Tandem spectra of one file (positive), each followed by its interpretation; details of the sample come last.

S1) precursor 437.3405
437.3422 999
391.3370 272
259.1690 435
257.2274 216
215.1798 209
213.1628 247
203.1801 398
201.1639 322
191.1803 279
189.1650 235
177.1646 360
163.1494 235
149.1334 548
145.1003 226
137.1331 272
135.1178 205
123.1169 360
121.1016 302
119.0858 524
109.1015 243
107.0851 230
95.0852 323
Precursor ion composition C30H45O2+; no structure assigned. RT = 6.2 min.
Peaks: 95.0852 C7H11+; 107.0851 C8H11+; 109.1015 C8H13+; 119.0858 C9H11+; 121.1016 C9H13+; 123.1169 C9H15+; 135.1178 C10H15+; 137.1331 C10H17+; 149.1334 C11H17+; 163.1494 C12H19+; 177.1646 C13H21+; 189.1650 C14H21+; 191.1803 C14H23+; 201.1639 C15H21+; 203.1801 C15H23+; 215.1798 C16H23+; 257.2274 C19H29+ (loss of C11H16O2); 259.1690 C17H23O2+ (loss of C13H22); 391.3370 C29H43+ (loss of CH2O2); 437.3422 C30H45O2+ precursor

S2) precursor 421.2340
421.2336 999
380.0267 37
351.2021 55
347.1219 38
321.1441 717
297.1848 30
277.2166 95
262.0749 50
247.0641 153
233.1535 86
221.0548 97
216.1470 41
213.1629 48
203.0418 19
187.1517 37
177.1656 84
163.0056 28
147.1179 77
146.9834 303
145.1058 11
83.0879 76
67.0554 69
Tri(butoxyethyl)phosphate, CCCCOCCOP(=O)(OCCOCCCC)OCCOCCCC or a close isomer (C18H39O7P, [M+Na]+). RT = 6.4 min.
Peaks: 67.0554 C5H7+; 147.1179 C11H15+; 221.0548 C6H15NaO5P+; 233.1535 C15H21O2+ (loss of C3H18NaO5P); 297.1848 C13H30O5P+ (loss of C5H9NaO2); 321.1441 C12H27NaO6P+ (loss of C6H12O); 421.2336 C18H39NaO7P+ precursor
Ranked candidates for C18H39O7P [M+Na]+: 0.42 Tri(butoxyethyl)phosphate, CCCCOCCOP(=O)(OCCOCCCC)OCCOCCCC; 0.58 other

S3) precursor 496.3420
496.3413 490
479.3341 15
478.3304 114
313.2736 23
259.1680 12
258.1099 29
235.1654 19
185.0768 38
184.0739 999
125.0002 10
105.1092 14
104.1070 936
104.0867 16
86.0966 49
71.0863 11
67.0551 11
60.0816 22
Fragments are those of a lysophosphatidylcholine. Mass fits LPC 16:0, C24H50NO7P, as [M+H]+. RT = 6.2 min.
Peaks: 86.0966 C5H12N+; 104.1070 C5H14NO+; 184.0739 C5H15NO4P+; 478.3304 C24H49NO6P+ (loss of H2O); 496.3413 C24H51NO7P+ precursor

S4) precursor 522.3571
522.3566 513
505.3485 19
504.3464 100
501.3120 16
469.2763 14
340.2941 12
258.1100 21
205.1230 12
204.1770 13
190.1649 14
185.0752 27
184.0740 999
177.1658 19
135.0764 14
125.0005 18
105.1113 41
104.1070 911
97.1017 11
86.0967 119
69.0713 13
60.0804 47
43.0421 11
Lipid: LPC 18:1 (C26H52NO7P, [M+H]+). RT = 6.3 min.
Peaks: 60.0804 C3H10N+; 86.0967 C5H12N+; 104.1070 C5H14NO+; 184.0740 C5H15NO4P+; 504.3464 C26H51NO6P+ (loss of H2O); 522.3566 C26H53NO7P+ precursor

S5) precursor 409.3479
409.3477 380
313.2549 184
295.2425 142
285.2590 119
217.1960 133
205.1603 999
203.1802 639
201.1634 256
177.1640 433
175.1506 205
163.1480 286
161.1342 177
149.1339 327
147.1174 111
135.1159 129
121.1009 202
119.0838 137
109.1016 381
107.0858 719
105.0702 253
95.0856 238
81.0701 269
Composition C29H45O+; not identified further. RT = 6.3 min.
Peaks: 81.0701 C6H9+; 95.0856 C7H11+; 105.0702 C8H9+; 107.0858 C8H11+; 109.1016 C8H13+; 121.1009 C9H13+; 147.1174 C11H15+; 149.1339 C11H17+; 163.1480 C12H19+; 177.1640 C13H21+; 201.1634 C15H21+; 203.1802 C15H23+; 205.1603 C14H21O+; 217.1960 C16H25+ (loss of C13H20O); 285.2590 C21H33+ (loss of C8H12O); 295.2425 C22H31+ (loss of C7H14O); 313.2549 C22H33O+ (loss of C7H12); 409.3477 C29H45O+ precursor
Ranked candidates for C29H44O [M+H]+: 0.16 24-Norursa-3,12-dien-11-one, CC1=CCCC2(C)C1CCC1(C)C2C(=O)C=C2C3C(C)C(C)CCC3(C)CCC21C; 0.03 CC1(C)CCC2=C(C1)C1=CCC3C4(C)CCC(=O)C(C)(C)C4CCC3(C)C1(C)CC2 (in silico); 0.81 other

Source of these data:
Study design: Pooled quality control sample made from 199 apple fruit samples was analysed by data-dependent iterative MS/MS to support metabolite annotation. Runs differ only in collision energy (20 eV or 40 eV) with five injections each.
Method: positive ESI, C18, iterative data-dependent MS/MS, collision energy 20 eV
Run type: pooled QC
Study: Apple Fruit Methanolic Extraction of Metabolites - Data Dependent LC-MSMS
Keywords: apple, methanol, fruit, food, metabolomics
